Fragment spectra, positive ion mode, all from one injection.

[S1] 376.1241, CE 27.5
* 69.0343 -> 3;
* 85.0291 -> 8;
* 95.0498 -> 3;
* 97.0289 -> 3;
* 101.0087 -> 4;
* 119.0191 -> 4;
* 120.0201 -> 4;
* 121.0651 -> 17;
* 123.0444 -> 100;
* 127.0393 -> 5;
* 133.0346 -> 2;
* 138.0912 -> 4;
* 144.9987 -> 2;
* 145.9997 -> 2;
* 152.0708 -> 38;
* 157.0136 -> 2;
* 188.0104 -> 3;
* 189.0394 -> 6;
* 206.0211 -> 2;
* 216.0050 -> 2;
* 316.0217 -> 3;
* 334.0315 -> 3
Ion formula probably C15H22NO10+. Estimated probability 0.76.
Assigned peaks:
189.0394 = C7H9O6+ (C8H13NO4 lost)
152.0708 = C8H10NO2+
127.0393 = C6H7O3+
123.0444 = C7H7O2+
121.0651 = C8H9O+
85.0291 = C4H5O2+

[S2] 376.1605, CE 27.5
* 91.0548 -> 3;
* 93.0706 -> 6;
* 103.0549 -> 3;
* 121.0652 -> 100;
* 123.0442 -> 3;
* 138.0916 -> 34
Ion formula probably C16H26NO9+. Estimated probability 0.57.
Assigned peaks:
138.0916 = C8H12NO+
121.0652 = C8H9O+
93.0706 = C7H9+

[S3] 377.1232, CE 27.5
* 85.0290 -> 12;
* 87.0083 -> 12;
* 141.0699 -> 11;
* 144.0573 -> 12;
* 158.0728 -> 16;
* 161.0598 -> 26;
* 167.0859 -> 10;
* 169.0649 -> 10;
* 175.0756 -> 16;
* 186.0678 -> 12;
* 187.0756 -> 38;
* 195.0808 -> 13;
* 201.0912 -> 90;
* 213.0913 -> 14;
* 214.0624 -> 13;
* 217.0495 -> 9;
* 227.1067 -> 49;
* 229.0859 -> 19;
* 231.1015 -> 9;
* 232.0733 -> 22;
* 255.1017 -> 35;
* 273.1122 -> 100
Ion C19H21O8+, likely [M+H]+ of C19H20O8; structure open. Estimated probability 0.76.
Assigned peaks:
273.1122 = C16H17O4+ (C3H4O4 lost)
255.1017 = C16H15O3+ (C3H6O5 lost)
232.0733 = C13H12O4+•
231.1015 = C14H15O3+ (C5H6O5 lost)
229.0859 = C14H13O3+ (C5H8O5 lost)
227.1067 = C15H15O2+ (C4H6O6 lost)
217.0495 = C12H9O4+ (C7H12O4 lost)
214.0624 = C13H10O3+•
213.0913 = C14H13O2+ (C5H8O6 lost)
201.0912 = C13H13O2+ (C6H8O6 lost)
195.0808 = C14H11O+ (C5H10O7 lost)
187.0756 = C12H11O2+ (C7H10O6 lost)
186.0678 = C12H10O2+•
175.0756 = C11H11O2+
169.0649 = C12H9O+
167.0859 = C13H11+
161.0598 = C10H9O2+
158.0728 = C11H10O+•
144.0573 = C10H8O+•
141.0699 = C11H9+
87.0083 = C3H3O3+
85.0290 = C4H5O2+

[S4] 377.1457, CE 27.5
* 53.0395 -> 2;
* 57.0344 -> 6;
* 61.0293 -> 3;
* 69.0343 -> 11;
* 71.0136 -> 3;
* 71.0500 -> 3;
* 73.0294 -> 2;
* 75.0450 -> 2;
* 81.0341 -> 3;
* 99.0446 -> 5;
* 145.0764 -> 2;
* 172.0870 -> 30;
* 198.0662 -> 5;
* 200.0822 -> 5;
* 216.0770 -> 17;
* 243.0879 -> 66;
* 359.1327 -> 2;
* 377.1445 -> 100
[M+H]+, C17H20N4O6, Cc1cc2nc3c(=O)[nH]c(=O)nc-3n(CC(O)C(O)C(O)CO)c2cc1C, Riboflavin [level 2] Stereochemistry is not determined. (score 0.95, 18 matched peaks).
Assigned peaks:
377.1445 = C17H21N4O6+ precursor
243.0879 = C12H11N4O2+ (C5H10O4 lost)
216.0770 = C11H10N3O2+ (C6H11NO4 lost)
200.0822 = C11H10N3O+ (C6H11NO5 lost)
198.0662 = C11H8N3O+ (C6H13NO5 lost)
172.0870 = C10H10N3+
99.0446 = C5H7O2+
81.0341 = C5H5O+
75.0450 = C3H7O2+
73.0294 = C3H5O2+
71.0500 = C4H7O+
71.0136 = C3H3O2+
69.0343 = C4H5O+
61.0293 = C2H5O2+
57.0344 = C3H5O+
53.0395 = C4H5+

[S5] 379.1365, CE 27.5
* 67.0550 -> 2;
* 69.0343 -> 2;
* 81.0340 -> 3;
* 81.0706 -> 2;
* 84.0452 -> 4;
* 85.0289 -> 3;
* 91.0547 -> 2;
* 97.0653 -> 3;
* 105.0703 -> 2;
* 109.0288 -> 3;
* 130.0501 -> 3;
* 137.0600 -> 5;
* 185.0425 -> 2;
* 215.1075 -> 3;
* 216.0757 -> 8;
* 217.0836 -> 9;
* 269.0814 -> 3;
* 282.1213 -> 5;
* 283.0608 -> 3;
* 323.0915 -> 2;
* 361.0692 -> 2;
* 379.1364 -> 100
Ion C17H24NaO8+, likely [M+Na]+ of C17H24O8; structure open. Estimated probability 0.99.
Assigned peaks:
379.1364 = C17H24NaO8+ precursor
269.0814 = C16H13O4+ (CH11NaO4 lost)
217.0836 = C11H14NaO3+ (C6H10O5 lost)
216.0757 = C11H13NaO3+•
215.1075 = C14H15O2+ (C3H9NaO6 lost)
185.0425 = C6H10NaO5+ (C11H14O3 lost)
137.0600 = C8H9O2+
109.0288 = C6H5O2+
105.0703 = C8H9+
97.0653 = C6H9O+
91.0547 = C7H7+
85.0289 = C4H5O2+
81.0706 = C6H9+
81.0340 = C5H5O+
69.0343 = C4H5O+
67.0550 = C5H7+

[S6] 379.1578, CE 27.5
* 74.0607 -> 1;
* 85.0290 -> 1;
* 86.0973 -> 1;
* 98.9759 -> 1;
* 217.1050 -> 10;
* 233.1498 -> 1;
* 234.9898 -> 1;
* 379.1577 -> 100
Ion C14H28NaO10+, likely [M+Na]+ of C14H28O10; structure open. Estimated probability 0.99.
Assigned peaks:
379.1577 = C14H28NaO10+ precursor
217.1050 = C8H18NaO5+ (C6H10O5 lost)
85.0290 = C4H5O2+
Chance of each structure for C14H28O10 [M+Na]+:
OCCOCCOCCOCCOC1OC(CO)C(O)C(O)C1O: 0.24
something else: 0.76

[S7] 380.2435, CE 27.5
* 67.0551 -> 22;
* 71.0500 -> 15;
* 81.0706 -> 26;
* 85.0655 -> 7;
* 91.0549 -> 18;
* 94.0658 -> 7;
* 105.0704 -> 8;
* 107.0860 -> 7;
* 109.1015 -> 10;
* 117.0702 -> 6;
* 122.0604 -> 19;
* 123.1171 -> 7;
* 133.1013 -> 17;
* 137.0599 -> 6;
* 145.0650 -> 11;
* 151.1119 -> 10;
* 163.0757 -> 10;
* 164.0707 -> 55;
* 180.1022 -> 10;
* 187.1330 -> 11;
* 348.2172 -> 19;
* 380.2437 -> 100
Ion C21H34NO5+, likely [M+H]+ of C21H33NO5; structure open. Estimated probability 0.93.
Assigned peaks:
380.2437 = C21H34NO5+ precursor
348.2172 = C20H30NO4+ (CH4O lost)
187.1330 = C10H19O3+ (C11H15NO2 lost)
180.1022 = C10H14NO2+
164.0707 = C9H10NO2+
163.0757 = C10H11O2+
151.1119 = C10H15O+
145.0650 = C10H9O+
137.0599 = C8H9O2+
133.1013 = C10H13+
123.1171 = C9H15+
122.0604 = C7H8NO+
117.0702 = C9H9+
109.1015 = C8H13+
107.0860 = C8H11+
105.0704 = C8H9+
94.0658 = C6H8N+
91.0549 = C7H7+
85.0655 = C5H9O+
81.0706 = C6H9+
71.0500 = C4H7O+
67.0551 = C5H7+

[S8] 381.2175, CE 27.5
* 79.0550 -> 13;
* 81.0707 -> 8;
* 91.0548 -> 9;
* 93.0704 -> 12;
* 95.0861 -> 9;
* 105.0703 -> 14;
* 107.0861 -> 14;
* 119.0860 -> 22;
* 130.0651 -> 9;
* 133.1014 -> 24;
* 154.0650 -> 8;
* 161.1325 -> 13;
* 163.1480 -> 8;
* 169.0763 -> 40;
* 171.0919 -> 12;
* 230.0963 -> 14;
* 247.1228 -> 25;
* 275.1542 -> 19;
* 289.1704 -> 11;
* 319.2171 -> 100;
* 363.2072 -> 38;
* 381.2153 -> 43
Ion formula probably C23H29N2O3+. Estimated probability 0.81.
Assigned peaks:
381.2153 = C23H29N2O3+ precursor
363.2072 = C23H27N2O2+ (H2O lost)
319.2171 = C22H27N2+ (CH2O3 lost)
289.1704 = C20H21N2+ (C3H8O3 lost)
275.1542 = C19H19N2+ (C4H10O3 lost)
247.1228 = C17H15N2+ (C6H14O3 lost)
171.0919 = C11H11N2+
169.0763 = C11H9N2+
163.1480 = C12H19+
161.1325 = C12H17+
154.0650 = C11H8N+
133.1014 = C10H13+
130.0651 = C9H8N+
119.0860 = C9H11+
107.0861 = C8H11+
105.0703 = C8H9+
95.0861 = C7H11+
93.0704 = C7H9+
91.0548 = C7H7+
81.0707 = C6H9+
79.0550 = C6H7+

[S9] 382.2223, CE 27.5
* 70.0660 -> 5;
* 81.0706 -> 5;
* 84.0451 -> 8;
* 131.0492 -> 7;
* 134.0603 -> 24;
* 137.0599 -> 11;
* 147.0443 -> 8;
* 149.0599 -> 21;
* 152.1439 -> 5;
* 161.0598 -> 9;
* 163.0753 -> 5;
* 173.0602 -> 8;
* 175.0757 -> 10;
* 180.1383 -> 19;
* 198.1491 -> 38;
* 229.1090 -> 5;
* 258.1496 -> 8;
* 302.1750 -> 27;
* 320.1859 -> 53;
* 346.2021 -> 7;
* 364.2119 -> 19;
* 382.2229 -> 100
The ion is C20H32NO6+. Estimated probability 1.00.
Assigned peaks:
382.2229 = C20H32NO6+ precursor
364.2119 = C20H30NO5+ (H2O lost)
346.2021 = C20H28NO4+ (2 H2O lost)
320.1859 = C18H26NO4+ (C2H6O2 lost)
302.1750 = C18H24NO3+ (C2H8O3 lost)
198.1491 = C11H20NO2+ (C9H12O4 lost)
180.1383 = C11H18NO+
175.0757 = C11H11O2+
173.0602 = C11H9O2+
163.0753 = C10H11O2+
161.0598 = C10H9O2+
152.1439 = C10H18N+
149.0599 = C9H9O2+
147.0443 = C9H7O2+
137.0599 = C8H9O2+
134.0603 = C8H8NO+
131.0492 = C9H7O+
84.0451 = C4H6NO+
81.0706 = C6H9+
70.0660 = C4H8N+

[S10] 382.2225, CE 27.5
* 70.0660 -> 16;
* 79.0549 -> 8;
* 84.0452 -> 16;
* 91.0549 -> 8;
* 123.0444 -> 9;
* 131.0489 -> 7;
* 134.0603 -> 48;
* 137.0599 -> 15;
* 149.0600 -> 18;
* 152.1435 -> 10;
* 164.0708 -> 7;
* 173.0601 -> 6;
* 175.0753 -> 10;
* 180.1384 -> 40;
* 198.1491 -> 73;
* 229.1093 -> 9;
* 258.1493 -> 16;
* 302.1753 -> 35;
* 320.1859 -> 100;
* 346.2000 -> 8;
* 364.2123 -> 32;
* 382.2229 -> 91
The ion is C20H32NO6+. Estimated probability 1.00.
Assigned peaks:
382.2229 = C20H32NO6+ precursor
364.2123 = C20H30NO5+ (H2O lost)
320.1859 = C18H26NO4+ (C2H6O2 lost)
302.1753 = C18H24NO3+ (C2H8O3 lost)
198.1491 = C11H20NO2+ (C9H12O4 lost)
180.1384 = C11H18NO+
175.0753 = C11H11O2+
173.0601 = C11H9O2+
164.0708 = C9H10NO2+
152.1435 = C10H18N+
149.0600 = C9H9O2+
137.0599 = C8H9O2+
134.0603 = C8H8NO+
131.0489 = C9H7O+
123.0444 = C7H7O2+
91.0549 = C7H7+
84.0452 = C4H6NO+
79.0549 = C6H7+
70.0660 = C4H8N+

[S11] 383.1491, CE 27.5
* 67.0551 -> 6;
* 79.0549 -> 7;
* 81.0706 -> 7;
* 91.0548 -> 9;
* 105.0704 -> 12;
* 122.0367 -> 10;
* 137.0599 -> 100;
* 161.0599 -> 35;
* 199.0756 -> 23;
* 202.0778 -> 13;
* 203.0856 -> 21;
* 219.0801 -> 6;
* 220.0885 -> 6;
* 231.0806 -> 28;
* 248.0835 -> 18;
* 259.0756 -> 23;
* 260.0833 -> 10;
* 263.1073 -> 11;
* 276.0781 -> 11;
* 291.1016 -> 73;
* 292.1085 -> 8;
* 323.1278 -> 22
The ion is C22H23O6+. Estimated probability 1.00.
Assigned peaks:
323.1278 = C20H19O4+ (C2H4O2 lost)
291.1016 = C19H15O3+ (C3H8O3 lost)
276.0781 = C18H12O3+•
263.1073 = C18H15O2+ (C4H8O4 lost)
260.0833 = C18H12O2+•
248.0835 = C17H12O2+•
231.0806 = C17H11O+ (C5H12O5 lost)
219.0801 = C16H11O+ (C6H12O5 lost)
203.0856 = C16H11+ (C6H12O6 lost)
202.0778 = C16H10+•
199.0756 = C13H11O2+ (C9H12O4 lost)
161.0599 = C10H9O2+
137.0599 = C8H9O2+
122.0367 = C7H6O2+•
105.0704 = C8H9+
91.0548 = C7H7+
81.0706 = C6H9+
79.0549 = C6H7+
67.0551 = C5H7+

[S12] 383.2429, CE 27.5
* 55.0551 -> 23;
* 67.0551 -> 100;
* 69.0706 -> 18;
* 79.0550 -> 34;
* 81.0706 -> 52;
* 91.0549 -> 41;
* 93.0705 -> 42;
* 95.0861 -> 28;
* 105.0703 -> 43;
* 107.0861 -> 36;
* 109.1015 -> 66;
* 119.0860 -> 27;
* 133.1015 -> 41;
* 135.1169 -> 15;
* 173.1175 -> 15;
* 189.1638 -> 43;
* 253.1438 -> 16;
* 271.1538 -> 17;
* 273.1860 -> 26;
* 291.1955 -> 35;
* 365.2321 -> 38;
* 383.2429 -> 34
The ion is C21H35O6+. Estimated probability 1.00.
Assigned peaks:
383.2429 = C21H35O6+ precursor
365.2321 = C21H33O5+ (H2O lost)
291.1955 = C18H27O3+ (C3H8O3 lost)
273.1860 = C18H25O2+ (C3H10O4 lost)
271.1538 = C14H23O5+ (C7H12O lost)
253.1438 = C14H21O4+ (C7H14O2 lost)
189.1638 = C14H21+ (C7H14O6 lost)
173.1175 = C9H17O3+
135.1169 = C10H15+
133.1015 = C10H13+
119.0860 = C9H11+
109.1015 = C8H13+
107.0861 = C8H11+
105.0703 = C8H9+
95.0861 = C7H11+
93.0705 = C7H9+
91.0549 = C7H7+
81.0706 = C6H9+
79.0550 = C6H7+
69.0706 = C5H9+
67.0551 = C5H7+
55.0551 = C4H7+

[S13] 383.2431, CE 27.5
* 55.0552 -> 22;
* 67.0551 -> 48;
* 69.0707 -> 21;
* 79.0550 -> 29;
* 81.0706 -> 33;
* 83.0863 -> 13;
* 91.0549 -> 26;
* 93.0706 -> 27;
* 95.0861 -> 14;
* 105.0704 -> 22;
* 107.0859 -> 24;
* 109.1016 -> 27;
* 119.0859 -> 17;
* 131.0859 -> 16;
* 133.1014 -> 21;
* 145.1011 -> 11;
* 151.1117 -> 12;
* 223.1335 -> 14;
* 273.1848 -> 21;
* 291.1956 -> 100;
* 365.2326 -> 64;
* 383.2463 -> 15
The ion is C21H35O6+. Estimated probability 1.00.
Assigned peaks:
383.2463 = C21H35O6+ precursor
365.2326 = C21H33O5+ (H2O lost)
291.1956 = C18H27O3+ (C3H8O3 lost)
273.1848 = C18H25O2+ (C3H10O4 lost)
223.1335 = C13H19O3+ (C8H16O3 lost)
151.1117 = C10H15O+
145.1011 = C11H13+
133.1014 = C10H13+
131.0859 = C10H11+
119.0859 = C9H11+
109.1016 = C8H13+
107.0859 = C8H11+
105.0704 = C8H9+
95.0861 = C7H11+
93.0706 = C7H9+
91.0549 = C7H7+
83.0863 = C6H11+
81.0706 = C6H9+
79.0550 = C6H7+
69.0707 = C5H9+
67.0551 = C5H7+
55.0552 = C4H7+

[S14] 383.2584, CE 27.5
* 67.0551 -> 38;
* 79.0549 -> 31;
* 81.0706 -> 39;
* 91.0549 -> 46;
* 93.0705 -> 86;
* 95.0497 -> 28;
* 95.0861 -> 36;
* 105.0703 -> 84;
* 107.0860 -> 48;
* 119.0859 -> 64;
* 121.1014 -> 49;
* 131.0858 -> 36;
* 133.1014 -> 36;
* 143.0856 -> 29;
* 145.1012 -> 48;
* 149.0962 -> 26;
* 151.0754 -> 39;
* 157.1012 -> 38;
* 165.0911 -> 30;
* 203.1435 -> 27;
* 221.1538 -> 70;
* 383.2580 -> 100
The ion is C25H35O3+. Likely class: Prenol lipids. Estimated probability 1.00.
Assigned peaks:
383.2580 = C25H35O3+ precursor
221.1538 = C14H21O2+ (C11H14O lost)
203.1435 = C14H19O+ (C11H16O2 lost)
165.0911 = C10H13O2+
157.1012 = C12H13+
151.0754 = C9H11O2+
149.0962 = C10H13O+
145.1012 = C11H13+
143.0856 = C11H11+
133.1014 = C10H13+
131.0858 = C10H11+
121.1014 = C9H13+
119.0859 = C9H11+
107.0860 = C8H11+
105.0703 = C8H9+
95.0861 = C7H11+
95.0497 = C6H7O+
93.0705 = C7H9+
91.0549 = C7H7+
81.0706 = C6H9+
79.0549 = C6H7+
67.0551 = C5H7+

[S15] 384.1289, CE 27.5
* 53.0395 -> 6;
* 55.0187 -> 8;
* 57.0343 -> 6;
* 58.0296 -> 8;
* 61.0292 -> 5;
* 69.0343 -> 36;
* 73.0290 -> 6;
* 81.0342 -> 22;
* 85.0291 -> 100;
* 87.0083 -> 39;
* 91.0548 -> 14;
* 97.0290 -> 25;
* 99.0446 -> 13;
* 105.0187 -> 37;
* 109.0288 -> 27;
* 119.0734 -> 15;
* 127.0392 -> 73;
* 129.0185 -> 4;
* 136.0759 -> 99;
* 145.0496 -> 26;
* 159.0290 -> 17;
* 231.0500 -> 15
The ion is C17H22NO9+. Estimated probability 0.97.
Assigned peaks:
231.0500 = C9H11O7+ (C8H11NO2 lost)
159.0290 = C6H7O5+
145.0496 = C6H9O4+
136.0759 = C8H10NO+
129.0185 = C5H5O4+
127.0392 = C6H7O3+
119.0734 = C8H9N+•
109.0288 = C6H5O2+
105.0187 = C3H5O4+
99.0446 = C5H7O2+
97.0290 = C5H5O2+
91.0548 = C7H7+
87.0083 = C3H3O3+
85.0291 = C4H5O2+
81.0342 = C5H5O+
73.0290 = C3H5O2+
69.0343 = C4H5O+
61.0292 = C2H5O2+
58.0296 = C2H4NO+
57.0343 = C3H5O+
55.0187 = C3H3O+
53.0395 = C4H5+

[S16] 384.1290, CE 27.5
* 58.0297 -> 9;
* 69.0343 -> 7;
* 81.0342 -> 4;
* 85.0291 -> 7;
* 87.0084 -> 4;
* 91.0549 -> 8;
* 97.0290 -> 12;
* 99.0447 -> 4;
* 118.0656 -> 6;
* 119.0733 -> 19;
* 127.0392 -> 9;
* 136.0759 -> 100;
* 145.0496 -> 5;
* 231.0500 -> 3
The ion is C17H22NO9+. Estimated probability 0.97.
Assigned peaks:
145.0496 = C6H9O4+
136.0759 = C8H10NO+
127.0392 = C6H7O3+
119.0733 = C8H9N+•
118.0656 = C8H8N+
97.0290 = C5H5O2+
91.0549 = C7H7+
87.0084 = C3H3O3+
85.0291 = C4H5O2+
69.0343 = C4H5O+
58.0297 = C2H4NO+

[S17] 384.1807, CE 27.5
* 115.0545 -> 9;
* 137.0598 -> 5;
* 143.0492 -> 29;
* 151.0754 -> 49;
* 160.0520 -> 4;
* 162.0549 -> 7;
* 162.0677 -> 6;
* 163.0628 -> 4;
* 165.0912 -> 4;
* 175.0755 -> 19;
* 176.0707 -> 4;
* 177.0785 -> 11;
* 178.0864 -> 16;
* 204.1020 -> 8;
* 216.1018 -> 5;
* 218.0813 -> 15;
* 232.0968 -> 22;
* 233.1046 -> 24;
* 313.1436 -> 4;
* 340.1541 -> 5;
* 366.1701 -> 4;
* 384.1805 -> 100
The ion is C22H26NO5+. Estimated probability 0.99.
Assigned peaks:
384.1805 = C22H26NO5+ precursor
366.1701 = C22H24NO4+ (H2O lost)
340.1541 = C20H22NO4+ (C2H4O lost)
313.1436 = C19H21O4+ (C3H5NO lost)
233.1046 = C13H15NO3+•
232.0968 = C13H14NO3+ (C9H12O2 lost)
218.0813 = C12H12NO3+ (C10H14O2 lost)
216.1018 = C13H14NO2+ (C9H12O3 lost)
204.1020 = C12H14NO2+ (C10H12O3 lost)
178.0864 = C10H12NO2+
177.0785 = C10H11NO2+•
176.0707 = C10H10NO2+
175.0755 = C11H11O2+
165.0912 = C10H13O2+
162.0677 = C10H10O2+•
162.0549 = C9H8NO2+
151.0754 = C9H11O2+
143.0492 = C10H7O+
137.0598 = C8H9O2+
115.0545 = C9H7+

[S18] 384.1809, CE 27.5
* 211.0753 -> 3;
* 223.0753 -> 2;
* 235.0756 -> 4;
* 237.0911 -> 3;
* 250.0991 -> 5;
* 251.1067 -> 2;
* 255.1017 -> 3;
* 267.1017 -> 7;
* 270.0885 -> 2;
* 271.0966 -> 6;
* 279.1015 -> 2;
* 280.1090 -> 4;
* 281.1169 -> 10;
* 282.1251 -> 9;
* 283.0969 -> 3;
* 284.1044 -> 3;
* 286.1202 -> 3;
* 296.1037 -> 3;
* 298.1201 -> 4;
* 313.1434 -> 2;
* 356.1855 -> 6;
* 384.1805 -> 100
Ion formula probably C22H26NO5+. Estimated probability 0.87.
Assigned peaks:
384.1805 = C22H26NO5+ precursor
356.1855 = C21H26NO4+ (CO lost)
313.1434 = C19H21O4+ (C3H5NO lost)
298.1201 = C18H18O4+•
296.1037 = C18H16O4+•
286.1202 = C17H18O4+•
284.1044 = C17H16O4+•
283.0969 = C17H15O4+ (C5H11NO lost)
282.1251 = C18H18O3+•
281.1169 = C18H17O3+ (C4H9NO2 lost)
280.1090 = C18H16O3+•
279.1015 = C18H15O3+ (C4H11NO2 lost)
271.0966 = C16H15O4+ (C6H11NO lost)
270.0885 = C16H14O4+•
267.1017 = C17H15O3+ (C5H11NO2 lost)
255.1017 = C16H15O3+ (C6H11NO2 lost)
251.1067 = C17H15O2+ (C5H11NO3 lost)
250.0991 = C17H14O2+•
237.0911 = C16H13O2+ (C6H13NO3 lost)
235.0756 = C16H11O2+ (C6H15NO3 lost)
223.0753 = C15H11O2+ (C7H15NO3 lost)
211.0753 = C14H11O2+ (C8H15NO3 lost)

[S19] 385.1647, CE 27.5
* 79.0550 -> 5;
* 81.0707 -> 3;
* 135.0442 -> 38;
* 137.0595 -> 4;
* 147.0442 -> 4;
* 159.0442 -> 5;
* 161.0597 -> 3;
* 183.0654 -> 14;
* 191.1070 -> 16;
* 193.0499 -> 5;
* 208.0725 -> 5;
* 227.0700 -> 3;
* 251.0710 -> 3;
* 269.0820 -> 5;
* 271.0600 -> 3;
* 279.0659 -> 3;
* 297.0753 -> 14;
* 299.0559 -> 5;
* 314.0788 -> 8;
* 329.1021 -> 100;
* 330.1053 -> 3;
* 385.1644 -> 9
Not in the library, but it fragments like 1-Methoxyphaseollidin (COc1cc(O)cc2c1C1Oc3c(ccc(O)c3CC=C(C)C)C1CO2) offset by +30.0106 = +CH2O. 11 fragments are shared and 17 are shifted. Formula C22H24O6, [M+H]+. Treat the relationship as a lead only.
Assigned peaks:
385.1644 = C22H25O6+ precursor
329.1021 = C18H17O6+ (C4H8 lost)
299.0559 = C16H11O6+ (C6H14 lost)
297.0753 = C17H13O5+ (C5H12O lost)
271.0600 = C15H11O5+ (C7H14O lost)
269.0820 = C16H13O4+ (C6H12O2 lost)
227.0700 = C14H11O3+ (C8H14O3 lost)
193.0499 = C10H9O4+ (C12H16O2 lost)
191.1070 = C12H15O2+ (C10H10O4 lost)
183.0654 = C9H11O4+
161.0597 = C10H9O2+
159.0442 = C10H7O2+
147.0442 = C9H7O2+
137.0595 = C8H9O2+
135.0442 = C8H7O2+

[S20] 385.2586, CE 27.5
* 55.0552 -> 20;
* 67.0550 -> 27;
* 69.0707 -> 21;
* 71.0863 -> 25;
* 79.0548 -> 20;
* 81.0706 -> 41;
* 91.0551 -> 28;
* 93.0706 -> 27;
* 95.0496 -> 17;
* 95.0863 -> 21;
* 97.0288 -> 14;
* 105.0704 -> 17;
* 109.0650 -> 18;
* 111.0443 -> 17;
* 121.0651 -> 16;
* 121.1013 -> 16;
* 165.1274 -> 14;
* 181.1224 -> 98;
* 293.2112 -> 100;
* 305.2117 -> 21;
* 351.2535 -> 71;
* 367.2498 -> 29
Ion C21H37O6+, likely [M+H]+ of C21H36O6; structure open. Estimated probability 0.79.
Assigned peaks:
367.2498 = C21H35O5+ (H2O lost)
305.2117 = C19H29O3+ (C2H8O3 lost)
293.2112 = C18H29O3+ (C3H8O3 lost)
181.1224 = C11H17O2+
165.1274 = C11H17O+
121.1013 = C9H13+
121.0651 = C8H9O+
111.0443 = C6H7O2+
109.0650 = C7H9O+
105.0704 = C8H9+
97.0288 = C5H5O2+
95.0863 = C7H11+
95.0496 = C6H7O+
93.0706 = C7H9+
91.0551 = C7H7+
81.0706 = C6H9+
79.0548 = C6H7+
71.0863 = C5H11+
69.0707 = C5H9+
67.0550 = C5H7+
55.0552 = C4H7+

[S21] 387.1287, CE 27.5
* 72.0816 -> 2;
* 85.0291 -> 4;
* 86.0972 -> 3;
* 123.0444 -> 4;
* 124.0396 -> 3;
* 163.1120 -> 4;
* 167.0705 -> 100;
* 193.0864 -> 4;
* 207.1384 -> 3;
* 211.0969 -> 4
The ion is C17H23O10+. Estimated probability 0.98.
Assigned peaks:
211.0969 = C11H15O4+ (C6H8O6 lost)
193.0864 = C11H13O3+ (C6H10O7 lost)
167.0705 = C9H11O3+
163.1120 = C11H15O+
123.0444 = C7H7O2+

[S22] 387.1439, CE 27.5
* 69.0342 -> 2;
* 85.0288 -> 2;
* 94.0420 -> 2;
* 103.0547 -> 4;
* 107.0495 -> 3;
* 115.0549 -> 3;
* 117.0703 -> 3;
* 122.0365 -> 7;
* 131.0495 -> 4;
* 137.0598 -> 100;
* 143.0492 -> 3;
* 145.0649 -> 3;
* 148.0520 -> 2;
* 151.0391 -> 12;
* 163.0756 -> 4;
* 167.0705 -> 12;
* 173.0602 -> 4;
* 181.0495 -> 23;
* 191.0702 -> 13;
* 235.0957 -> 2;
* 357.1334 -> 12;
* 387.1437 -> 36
The ion is C21H23O7+. Estimated probability 1.00.
Assigned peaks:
387.1437 = C21H23O7+ precursor
357.1334 = C20H21O6+ (CH2O lost)
191.0702 = C11H11O3+ (C10H12O4 lost)
181.0495 = C9H9O4+
167.0705 = C9H11O3+
151.0391 = C8H7O3+
137.0598 = C8H9O2+
131.0495 = C9H7O+
103.0547 = C8H7+

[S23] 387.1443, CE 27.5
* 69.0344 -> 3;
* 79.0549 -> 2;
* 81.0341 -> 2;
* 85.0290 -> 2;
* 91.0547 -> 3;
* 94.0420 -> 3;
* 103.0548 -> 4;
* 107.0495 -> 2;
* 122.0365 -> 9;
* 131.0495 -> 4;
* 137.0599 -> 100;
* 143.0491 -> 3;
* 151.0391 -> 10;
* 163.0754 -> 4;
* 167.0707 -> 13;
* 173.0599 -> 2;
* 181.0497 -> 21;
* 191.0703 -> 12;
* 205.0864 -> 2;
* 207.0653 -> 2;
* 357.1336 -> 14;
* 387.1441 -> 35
The ion is C21H23O7+. Estimated probability 1.00.
Assigned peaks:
387.1441 = C21H23O7+ precursor
357.1336 = C20H21O6+ (CH2O lost)
191.0703 = C11H11O3+ (C10H12O4 lost)
181.0497 = C9H9O4+
167.0707 = C9H11O3+
151.0391 = C8H7O3+
137.0599 = C8H9O2+

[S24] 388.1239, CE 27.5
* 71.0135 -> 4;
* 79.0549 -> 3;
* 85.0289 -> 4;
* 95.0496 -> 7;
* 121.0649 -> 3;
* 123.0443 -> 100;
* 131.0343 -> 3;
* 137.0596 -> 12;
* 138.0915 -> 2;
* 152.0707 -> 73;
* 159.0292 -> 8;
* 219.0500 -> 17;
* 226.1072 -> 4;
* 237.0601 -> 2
Ion formula probably C16H22NO10+. Estimated probability 0.89.
Assigned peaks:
219.0500 = C8H11O7+ (C8H11NO3 lost)
159.0292 = C6H7O5+
152.0707 = C8H10NO2+
137.0596 = C8H9O2+
123.0443 = C7H7O2+
95.0496 = C6H7O+

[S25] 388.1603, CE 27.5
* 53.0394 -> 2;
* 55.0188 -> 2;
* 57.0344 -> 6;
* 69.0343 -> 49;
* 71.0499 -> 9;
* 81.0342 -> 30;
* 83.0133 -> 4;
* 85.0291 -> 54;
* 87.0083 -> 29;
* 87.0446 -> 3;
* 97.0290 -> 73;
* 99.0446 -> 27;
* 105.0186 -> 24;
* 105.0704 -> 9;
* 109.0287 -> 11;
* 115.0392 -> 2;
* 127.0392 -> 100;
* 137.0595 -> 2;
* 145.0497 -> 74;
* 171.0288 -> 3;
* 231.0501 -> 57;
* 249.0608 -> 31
Ion C17H26NO9+, likely [M+NH4]+ of C17H22O9; structure open. Likely class: Organooxygen compounds. Estimated probability 0.99.
Assigned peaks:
249.0608 = C9H13O8+ (C8H13NO lost)
231.0501 = C9H11O7+ (C8H15NO2 lost)
145.0497 = C6H9O4+
127.0392 = C6H7O3+
109.0287 = C6H5O2+
105.0704 = C8H9+
105.0186 = C3H5O4+
99.0446 = C5H7O2+
97.0290 = C5H5O2+
87.0083 = C3H3O3+
85.0291 = C4H5O2+
81.0342 = C5H5O+
71.0499 = C4H7O+
69.0343 = C4H5O+
57.0344 = C3H5O+
Chance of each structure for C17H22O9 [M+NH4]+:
O=C(O)CC(=O)OCC1OC(OCCc2ccccc2)C(O)C(O)C1O (in silico): 0.19
something else: 0.81

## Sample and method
Species named by the depositors: Erythrina variegata
MS platform: Q Exactive
Project: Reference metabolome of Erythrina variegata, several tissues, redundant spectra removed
